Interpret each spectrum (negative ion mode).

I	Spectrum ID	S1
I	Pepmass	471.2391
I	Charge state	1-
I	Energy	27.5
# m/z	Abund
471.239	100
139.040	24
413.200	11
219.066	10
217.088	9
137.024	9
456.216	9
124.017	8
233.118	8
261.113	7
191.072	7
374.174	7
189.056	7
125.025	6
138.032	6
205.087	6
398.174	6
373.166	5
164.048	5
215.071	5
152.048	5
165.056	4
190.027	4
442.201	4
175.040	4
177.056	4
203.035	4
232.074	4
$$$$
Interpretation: Likely formula C27H36O7 ([M-H]-, ion C27H35O7-).
Peaks: 124.017: C6H4O3-•; 125.025: C6H5O3-; 137.024: C7H5O3-; 138.032: C7H6O3-•; 139.040: C7H7O3-; 152.048: C8H8O3-•; 164.048: C9H8O3-•; 165.056: C9H9O3-; 175.040: C10H7O3-; 177.056: C10H9O3-; 189.056: C11H9O3-; 190.027: C10H6O4-•; 191.072: C11H11O3-; 203.035: C11H7O4-; 205.087: C12H13O3-; 215.071: C13H11O3-; 217.088: C13H13O3-; 219.066: C12H11O4-; 232.074: C13H12O4-•; 233.118: C14H17O3-; 261.113: C15H17O4-; 373.166: C21H25O6- (loss of C6H10O); 374.174: C21H26O6-•; 398.174: C23H26O6-•; 442.201: C25H30O7-•; 456.216: C26H32O7-•; 471.239: C27H35O7- (precursor)

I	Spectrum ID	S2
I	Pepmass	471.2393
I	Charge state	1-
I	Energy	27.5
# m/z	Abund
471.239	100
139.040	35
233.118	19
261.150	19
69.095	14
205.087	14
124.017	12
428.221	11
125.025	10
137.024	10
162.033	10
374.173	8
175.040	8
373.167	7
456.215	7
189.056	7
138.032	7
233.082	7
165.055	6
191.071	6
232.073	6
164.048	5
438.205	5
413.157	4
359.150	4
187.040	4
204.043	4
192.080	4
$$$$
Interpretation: Likely formula C27H36O7 ([M-H]-, ion C27H35O7-).
Peaks: 124.017: C6H4O3-•; 125.025: C6H5O3-; 137.024: C7H5O3-; 138.032: C7H6O3-•; 139.040: C7H7O3-; 162.033: C9H6O3-•; 164.048: C9H8O3-•; 165.055: C9H9O3-; 175.040: C10H7O3-; 187.040: C11H7O3-; 189.056: C11H9O3-; 191.071: C11H11O3-; 192.080: C11H12O3-•; 204.043: C11H8O4-•; 205.087: C12H13O3-; 233.082: C13H13O4-; 233.118: C14H17O3-; 261.150: C16H21O3-; 359.150: C20H23O6-; 373.167: C21H25O6- (loss of C6H10O); 428.221: C25H32O6-•; 438.205: C26H30O6-•; 456.215: C26H32O7-•; 471.239: C27H35O7- (precursor)

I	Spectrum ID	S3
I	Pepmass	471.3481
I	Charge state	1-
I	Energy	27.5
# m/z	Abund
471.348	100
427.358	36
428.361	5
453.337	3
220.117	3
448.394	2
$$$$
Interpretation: Ion formula C30H47O4-; adduct and structure open.
Peaks: 427.358: C29H47O2- (loss of CO2); 453.337: C30H45O3- (loss of H2O); 471.348: C30H47O4- (precursor)

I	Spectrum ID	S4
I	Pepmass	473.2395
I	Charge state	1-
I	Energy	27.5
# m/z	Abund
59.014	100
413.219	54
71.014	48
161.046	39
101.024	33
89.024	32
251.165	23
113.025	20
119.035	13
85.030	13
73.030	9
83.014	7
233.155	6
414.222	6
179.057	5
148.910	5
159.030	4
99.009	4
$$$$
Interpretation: Ion formula C23H37O10-; adduct and structure open. Class: Prenol lipids.
Peaks: 59.014: C2H3O2-; 71.014: C3H3O2-; 73.030: C3H5O2-; 83.014: C4H3O2-; 85.030: C4H5O2-; 89.024: C3H5O3-; 99.009: C4H3O3-; 101.024: C4H5O3-; 113.025: C5H5O3-; 119.035: C4H7O4-; 159.030: C6H7O5-; 161.046: C6H9O5-; 179.057: C6H11O6-; 233.155: C15H21O2-; 251.165: C15H23O3-; 413.219: C21H33O8- (loss of C2H4O2)

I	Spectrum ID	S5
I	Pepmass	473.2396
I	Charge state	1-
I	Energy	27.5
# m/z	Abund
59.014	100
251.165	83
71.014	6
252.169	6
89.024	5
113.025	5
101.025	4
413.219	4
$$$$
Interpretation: Ion formula probably C23H37O10-.
Peaks: 59.014: C2H3O2-; 71.014: C3H3O2-; 89.024: C3H5O3-; 101.025: C4H5O3-; 113.025: C5H5O3-; 251.165: C15H23O3-; 413.219: C21H33O8- (loss of C2H4O2)

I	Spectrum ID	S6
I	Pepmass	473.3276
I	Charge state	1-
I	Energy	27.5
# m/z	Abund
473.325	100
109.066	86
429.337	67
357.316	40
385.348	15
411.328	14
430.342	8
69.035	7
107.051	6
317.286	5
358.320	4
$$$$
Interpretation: Likely formula C29H46O5 ([M-H]-, ion C29H45O5-).
Peaks: 69.035: C4H5O-; 107.051: C7H7O-; 109.066: C7H9O-; 317.286: C22H37O-; 357.316: C25H41O-; 385.348: C27H45O- (loss of C2O4); 411.328: C28H43O2- (loss of CH2O3); 429.337: C28H45O3- (loss of CO2); 473.325: C29H45O5- (precursor)

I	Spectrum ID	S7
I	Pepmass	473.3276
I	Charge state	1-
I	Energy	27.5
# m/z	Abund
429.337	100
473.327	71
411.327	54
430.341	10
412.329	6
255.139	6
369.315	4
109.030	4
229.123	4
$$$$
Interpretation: Likely formula C29H46O5 ([M-H]-, ion C29H45O5-). Class: Steroids and steroid derivatives.
Peaks: 109.030: C6H5O2-; 229.123: C15H17O2-; 255.139: C17H19O2-; 411.327: C28H43O2- (loss of CH2O3); 429.337: C28H45O3- (loss of CO2); 473.327: C29H45O5- (precursor)

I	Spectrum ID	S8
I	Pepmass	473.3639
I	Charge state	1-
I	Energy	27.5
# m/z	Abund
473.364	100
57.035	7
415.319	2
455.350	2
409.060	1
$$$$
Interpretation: Ion formula C30H49O4-; adduct and structure open.
Peaks: 57.035: C3H5O-; 473.364: C30H49O4- (precursor)

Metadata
Study organism: Schisandra chinensis
Instrument: Q Exactive
Project: Reference metabolome of Schisandra chinensis, several tissues, redundant spectra removed
